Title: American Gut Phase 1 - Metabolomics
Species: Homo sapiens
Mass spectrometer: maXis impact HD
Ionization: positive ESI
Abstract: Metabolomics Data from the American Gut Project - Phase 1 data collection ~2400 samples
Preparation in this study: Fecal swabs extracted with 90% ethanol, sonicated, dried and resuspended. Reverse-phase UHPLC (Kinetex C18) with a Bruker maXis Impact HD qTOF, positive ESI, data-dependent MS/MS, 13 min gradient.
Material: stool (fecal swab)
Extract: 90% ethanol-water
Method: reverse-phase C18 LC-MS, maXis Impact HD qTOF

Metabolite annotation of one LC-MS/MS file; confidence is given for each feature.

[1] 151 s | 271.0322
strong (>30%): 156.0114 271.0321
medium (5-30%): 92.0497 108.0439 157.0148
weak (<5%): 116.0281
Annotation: [M+H]+ of sulfamethizole (C9H10N4O2S2); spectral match. Cc1nnc(NS(=O)(=O)c2ccc(N)cc2)s1. (Benzenoids > Benzene and substituted derivatives).
Peaks:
- 92.0497 = C6H6N+ (piece *c1ccc(N)cc1)
- 108.0439 = C6H6NO+ (loss of C3H5N3OS2)
- 116.0281 = C3H6N3S+ (loss of C6H5NO2S)
- 156.0114 = C6H6NO2S+ (piece *S(=O)(=O)c1ccc(N)cc1)
- 271.0321 = C9H11N4O2S2+ (precursor)

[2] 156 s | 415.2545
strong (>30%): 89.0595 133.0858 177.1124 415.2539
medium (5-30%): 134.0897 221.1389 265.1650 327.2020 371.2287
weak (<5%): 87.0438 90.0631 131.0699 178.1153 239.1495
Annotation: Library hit: Nonaethylene glycol; C18H38O10; [M+H]+; O(CCOCCOCCO)CCOCCOCCOCCOCCOCCO.
Peaks:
- 87.0438 = C4H7O2+
- 89.0595 = C4H9O2+ (piece *CCOCCO)
- 131.0699 = C6H11O3+
- 221.1389 = C10H21O5+ (piece *CCOCCOCCOCCOCCO)
- 239.1495 = C10H23O6+ (piece *OCCOCCOCCOCCOCCO)
- 265.1650 = C12H25O6+ (piece *CCOCCOCCOCCOCCOCCO)
- 327.2020 = C14H31O8+ (piece *OCCOCCOCCOCCOCCOCCOCCO)
- 371.2287 = C16H35O9+ (loss of C2H4O)
- 415.2539 = C18H39O10+ (precursor)

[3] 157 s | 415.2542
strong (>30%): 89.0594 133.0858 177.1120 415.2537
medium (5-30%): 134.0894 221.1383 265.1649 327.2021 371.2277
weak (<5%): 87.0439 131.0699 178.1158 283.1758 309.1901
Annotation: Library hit: Nonaethylene glycol; C18H38O10; [M+H]+; OCCOCCOCCOCCOCCOCCOCCOCCOCCO. Regioisomers cannot be ruled out by MS2. Class: Organooxygen compounds.
Peaks:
- 87.0439 = C4H7O2+
- 89.0594 = C4H9O2+ (piece *CCOCCO)
- 131.0699 = C6H11O3+
- 221.1383 = C10H21O5+ (piece *CCOCCOCCOCCOCCO)
- 265.1649 = C12H25O6+ (piece *CCOCCOCCOCCOCCOCCO)
- 283.1758 = C12H27O7+ (piece *OCCOCCOCCOCCOCCOCCO)
- 309.1901 = C14H29O7+ (piece *CCOCCOCCOCCOCCOCCOCCO)
- 327.2021 = C14H31O8+ (piece *OCCOCCOCCOCCOCCOCCOCCO)
- 371.2277 = C16H35O9+ (loss of C2H4O)
- 415.2537 = C18H39O10+ (precursor)

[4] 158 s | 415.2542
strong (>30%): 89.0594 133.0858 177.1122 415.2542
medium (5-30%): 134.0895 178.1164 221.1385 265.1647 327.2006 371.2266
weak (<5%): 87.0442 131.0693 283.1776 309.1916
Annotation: Putatively Nonaethylene glycol (C18H38O10, [M+H]+): OCCOCCOCCOCCOCCOCCOCCOCCOCCO. Belongs to Organooxygen compounds.
Peaks:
- 87.0442 = C4H7O2+
- 89.0594 = C4H9O2+ (piece *CCOCCO)
- 131.0693 = C6H11O3+
- 221.1385 = C10H21O5+ (piece *CCOCCOCCOCCOCCO)
- 265.1647 = C12H25O6+ (piece *CCOCCOCCOCCOCCOCCO)
- 309.1916 = C14H29O7+ (piece *CCOCCOCCOCCOCCOCCOCCO)
- 327.2006 = C14H31O8+ (piece *OCCOCCOCCOCCOCCOCCOCCO)
- 371.2266 = C16H35O9+ (loss of C2H4O)
- 415.2542 = C18H39O10+ (precursor)

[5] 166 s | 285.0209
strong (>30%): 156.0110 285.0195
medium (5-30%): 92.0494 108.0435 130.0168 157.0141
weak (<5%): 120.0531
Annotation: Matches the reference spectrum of Sulfachloropyridazine. Formula C10H9ClN4O2S, ion [M+H]+, structure Nc1ccc(S(=O)(=O)Nc2ccc(Cl)nn2)cc1. Alternative with the same formula: Sulfaclozine (Nc1ccc(S(=O)(=O)Nc2cncc(Cl)n2)cc1).
Peaks:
- 92.0494 = C6H6N+ (loss of C4H4ClN3O2S)
- 108.0435 = C6H6NO+ (loss of C4H4ClN3OS)
- 130.0168 = C4H5ClN3+ (loss of C6H5NO2S)
- 156.0110 = C6H6NO2S+ (loss of C4H4ClN3)
- 285.0195 = C10H10ClN4O2S+ (precursor)

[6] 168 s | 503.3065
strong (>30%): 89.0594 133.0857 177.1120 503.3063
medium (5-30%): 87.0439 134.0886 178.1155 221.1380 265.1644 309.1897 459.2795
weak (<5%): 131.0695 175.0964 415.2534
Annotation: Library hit: undecaethylene glycol; C22H46O12; [M+H]+; OCCOCCOCCOCCOCCOCCOCCOCCOCCOCCOCCO. Belongs to Organic oxygen compounds / Organooxygen compounds.
Peaks:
- 87.0439 = C4H7O2+
- 89.0594 = C4H9O2+ (piece *CCOCCO)
- 131.0695 = C6H11O3+
- 175.0964 = C8H15O4+
- 221.1380 = C10H21O5+ (piece *CCOCCOCCOCCOCCO)
- 265.1644 = C12H25O6+ (piece *CCOCCOCCOCCOCCOCCO)
- 503.3063 = C22H47O12+ (precursor)

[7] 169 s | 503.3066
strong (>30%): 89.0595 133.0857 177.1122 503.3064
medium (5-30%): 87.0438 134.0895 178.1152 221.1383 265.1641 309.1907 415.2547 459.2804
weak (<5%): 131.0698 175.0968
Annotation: [M+H]+, C22H46O12, OCCOCCOCCOCCOCCOCCOCCOCCOCCOCCOCCO, undecaethylene glycol [level 2]. Compound class: Organic oxygen compounds > Organooxygen compounds.
Peaks:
- 87.0438 = C4H7O2+
- 89.0595 = C4H9O2+ (piece *CCOCCO)
- 131.0698 = C6H11O3+
- 175.0968 = C8H15O4+
- 221.1383 = C10H21O5+ (piece *CCOCCOCCOCCOCCO)
- 265.1641 = C12H25O6+ (piece *CCOCCOCCOCCOCCOCCO)
- 459.2804 = C20H43O11+ (loss of C2H4O)
- 503.3064 = C22H47O12+ (precursor)

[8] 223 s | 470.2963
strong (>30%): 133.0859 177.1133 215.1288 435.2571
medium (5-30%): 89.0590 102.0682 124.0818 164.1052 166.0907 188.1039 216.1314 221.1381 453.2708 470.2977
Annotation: Composition C21H44NO10+; not identified further. Estimated probability 0.95.
Peaks:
- 89.0590 = C4H9O2+
- 215.1288 = C14H17NO+•
- 221.1381 = C10H21O5+
- 435.2571 = C21H39O9+ (loss of H2O + NH3)
- 453.2708 = C21H41O10+ (loss of NH3)
- 470.2977 = C21H44NO10+ (precursor)

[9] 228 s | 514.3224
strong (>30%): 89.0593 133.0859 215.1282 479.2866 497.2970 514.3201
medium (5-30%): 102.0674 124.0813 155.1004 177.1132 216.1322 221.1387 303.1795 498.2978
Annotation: C23H48NO11+; most likely C23H44O11 as [M+NH4]+. No structure assigned. Estimated probability 0.91.
Peaks:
- 89.0593 = C4H9O2+
- 215.1282 = C11H19O4+
- 221.1387 = C10H21O5+
- 479.2866 = C23H43O10+ (loss of H2O + NH3)
- 497.2970 = C23H45O11+ (loss of NH3)
- 514.3201 = C23H48NO11+ (precursor)
Candidates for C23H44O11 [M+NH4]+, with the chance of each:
- O=C(O)CCCCCCCC(=O)OCCOCCOCCOCCOCCOCCOCCO (in silico): 0.20
- not listed: 0.80

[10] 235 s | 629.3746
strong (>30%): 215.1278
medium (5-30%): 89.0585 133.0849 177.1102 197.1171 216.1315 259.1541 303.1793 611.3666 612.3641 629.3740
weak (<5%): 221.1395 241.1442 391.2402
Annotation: C29H57O14+; most likely C29H56O14 as [M+H]+. No structure assigned. Estimated probability 0.97.
Peaks:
- 89.0585 = C4H9O2+
- 197.1171 = C11H17O3+
- 215.1278 = C11H19O4+
- 241.1442 = C13H21O4+
- 259.1541 = C13H23O5+
- 303.1793 = C15H27O6+
- 629.3740 = C29H57O14+ (precursor)
Candidates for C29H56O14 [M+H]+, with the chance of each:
- O=C(O)CCCCCCCC(=O)OCCOCCOCCOCCOCCOCCOCCOCCOCCOCCO (in silico): 0.20
- not listed: 0.80

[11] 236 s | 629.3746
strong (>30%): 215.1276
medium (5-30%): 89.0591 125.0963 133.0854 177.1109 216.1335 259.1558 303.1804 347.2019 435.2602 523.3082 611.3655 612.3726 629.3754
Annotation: C29H57O14+; most likely C29H56O14 as [M+H]+. No structure assigned. Estimated probability 0.96.
Peaks:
- 89.0591 = C4H9O2+
- 125.0963 = C8H13O+
- 215.1276 = C11H19O4+
- 303.1804 = C15H27O6+
- 435.2602 = C21H39O9+ (loss of C8H18O5)
- 523.3082 = C25H47O11+ (loss of C4H10O3)
- 611.3655 = C29H55O13+ (loss of H2O)
- 629.3754 = C29H57O14+ (precursor)
Candidates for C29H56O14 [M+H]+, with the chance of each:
- O=C(O)CCCCCCCC(=O)OCCOCCOCCOCCOCCOCCOCCOCCOCCOCCO (in silico): 0.20
- not listed: 0.80

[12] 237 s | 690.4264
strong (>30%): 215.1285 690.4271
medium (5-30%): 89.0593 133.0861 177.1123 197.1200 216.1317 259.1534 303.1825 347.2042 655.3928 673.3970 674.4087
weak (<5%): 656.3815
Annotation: C31H64NO15+; most likely C31H60O15 as [M+NH4]+. No structure assigned. Estimated probability 0.93.
Peaks:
- 89.0593 = C4H9O2+
- 215.1285 = C11H19O4+
- 259.1534 = C13H23O5+
- 303.1825 = C18H25NO3+•
- 347.2042 = C17H31O7+
- 656.3815 = C30H58NO14+ (loss of CH6O)
- 673.3970 = C31H61O15+ (loss of NH3)
- 690.4271 = C31H64NO15+ (precursor)
Candidates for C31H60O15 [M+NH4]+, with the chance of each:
- O=C(O)CCCCCCCC(=O)OCCOCCOCCOCCOCCOCCOCCOCCOCCOCCOCCO (in silico): 0.19
- not listed: 0.81

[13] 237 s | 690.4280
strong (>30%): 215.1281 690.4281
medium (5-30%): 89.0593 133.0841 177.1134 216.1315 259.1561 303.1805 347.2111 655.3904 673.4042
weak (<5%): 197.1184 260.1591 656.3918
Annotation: C31H64NO15+; most likely C31H60O15 as [M+NH4]+. No structure assigned. Estimated probability 0.93.
Peaks:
- 89.0593 = C4H9O2+
- 215.1281 = C11H19O4+
- 259.1561 = C16H21NO2+•
- 303.1805 = C15H27O6+
- 655.3904 = C31H59O14+ (loss of H2O + NH3)
- 690.4281 = C31H64NO15+ (precursor)
Candidates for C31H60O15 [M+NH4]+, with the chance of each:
- O=C(O)CCCCCCCC(=O)OCCOCCOCCOCCOCCOCCOCCOCCOCCOCCOCCO (in silico): 0.19
- not listed: 0.81

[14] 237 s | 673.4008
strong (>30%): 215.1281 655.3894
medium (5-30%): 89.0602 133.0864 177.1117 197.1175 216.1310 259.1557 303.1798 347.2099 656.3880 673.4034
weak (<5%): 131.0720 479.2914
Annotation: C31H61O15+; most likely C31H60O15 as [M+H]+. No structure assigned. Estimated probability 0.96.
Peaks:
- 89.0602 = C4H9O2+
- 197.1175 = C11H17O3+
- 215.1281 = C11H19O4+
- 303.1798 = C15H27O6+
- 655.3894 = C31H59O14+ (loss of H2O)
- 673.4034 = C31H61O15+ (precursor)
Candidates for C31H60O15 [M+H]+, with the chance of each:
- O=C(O)CCCCCCCC(=O)OCCOCCOCCOCCOCCOCCOCCOCCOCCOCCOCCO (in silico): 0.22
- not listed: 0.78

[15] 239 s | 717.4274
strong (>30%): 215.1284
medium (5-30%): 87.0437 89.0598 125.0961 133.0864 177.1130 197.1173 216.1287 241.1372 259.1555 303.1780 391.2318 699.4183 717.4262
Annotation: C33H65O16+; most likely C33H64O16 as [M+H]+. No structure assigned. Estimated probability 0.95.
Peaks:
- 87.0437 = C4H7O2+
- 89.0598 = C4H9O2+
- 125.0961 = C8H13O+
- 197.1173 = C11H17O3+
- 215.1284 = C11H19O4+
- 303.1780 = C15H27O6+
- 391.2318 = C19H35O8+
- 699.4183 = C33H63O15+ (loss of H2O)
- 717.4262 = C33H65O16+ (precursor)
Candidates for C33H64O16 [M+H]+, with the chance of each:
- O=C(O)CCCCCCCC(=O)OCCOCCOCCOCCOCCOCCOCCOCCOCCOCCOCCOCCO (in silico): 0.21
- not listed: 0.79

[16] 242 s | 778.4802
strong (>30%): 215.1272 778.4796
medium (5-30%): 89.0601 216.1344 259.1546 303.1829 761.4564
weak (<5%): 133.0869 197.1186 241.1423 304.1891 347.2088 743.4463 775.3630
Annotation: C35H72NO17+; most likely C35H68O17 as [M+NH4]+. No structure assigned. Estimated probability 0.94.
Peaks:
- 89.0601 = C4H9O2+
- 215.1272 = C11H19O4+
- 241.1423 = C13H21O4+
- 259.1546 = C13H23O5+
- 303.1829 = C18H25NO3+•
- 304.1891 = C18H26NO3+
- 778.4796 = C35H72NO17+ (precursor)
Candidates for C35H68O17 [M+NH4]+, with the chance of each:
- O=C(O)CCCCCCCC(=O)OCCOCCOCCOCCOCCOCCOCCOCCOCCOCCOCCOCCOCCO (in silico): 0.20
- not listed: 0.80

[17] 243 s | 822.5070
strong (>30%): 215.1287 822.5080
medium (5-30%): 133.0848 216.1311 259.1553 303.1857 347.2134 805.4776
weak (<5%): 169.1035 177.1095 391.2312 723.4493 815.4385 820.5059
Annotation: Composition C37H76NO18+; not identified further. Estimated probability 0.92.
Peaks:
- 215.1287 = C11H19O4+
- 259.1553 = C16H21NO2+•
- 391.2312 = C19H35O8+
- 723.4493 = C36H67O14+ (loss of CH9NO4)
- 805.4776 = C37H73O18+ (loss of NH3)

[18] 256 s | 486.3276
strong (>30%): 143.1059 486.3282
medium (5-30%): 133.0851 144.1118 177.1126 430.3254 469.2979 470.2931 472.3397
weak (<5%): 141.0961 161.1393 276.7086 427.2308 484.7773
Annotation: Composition C22H48NO10+; not identified further. This ion alone may not settle the call. Estimated probability 0.90.
Peaks:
- 143.1059 = C8H15O2+
- 469.2979 = C22H45O10+ (loss of NH3)
- 470.2931 = C21H44NO10+ (loss of CH4)
- 486.3282 = C22H48NO10+ (precursor)

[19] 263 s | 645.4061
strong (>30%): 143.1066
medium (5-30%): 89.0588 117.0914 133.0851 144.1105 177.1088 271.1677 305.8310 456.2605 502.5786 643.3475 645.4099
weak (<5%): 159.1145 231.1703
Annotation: Composition C30H61O14+; not identified further. Estimated probability 0.96.
Peaks:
- 89.0588 = C4H9O2+
- 117.0914 = C6H13O2+
- 143.1066 = C8H15O2+
- 271.1677 = C18H23O2+
- 645.4099 = C30H61O14+ (precursor)

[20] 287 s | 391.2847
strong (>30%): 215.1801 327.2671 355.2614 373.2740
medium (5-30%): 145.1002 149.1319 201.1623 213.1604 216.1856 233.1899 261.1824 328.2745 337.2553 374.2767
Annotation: Composition C24H39O4+; not identified further. Likely class: Steroids and steroid derivatives. Estimated probability 1.00.
Peaks:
- 145.1002 = C11H13+
- 149.1319 = C11H17+
- 201.1623 = C15H21+ (loss of C9H18O4)
- 215.1801 = C16H23+ (loss of C8H16O4)
- 233.1899 = C16H25O+ (loss of C8H14O3)
- 327.2671 = C23H35O+ (loss of CH2O2 + H2O)
- 328.2745 = C23H36O+•
- 355.2614 = C24H35O2+ (loss of 2 H2O)
- 373.2740 = C24H37O3+ (loss of H2O)
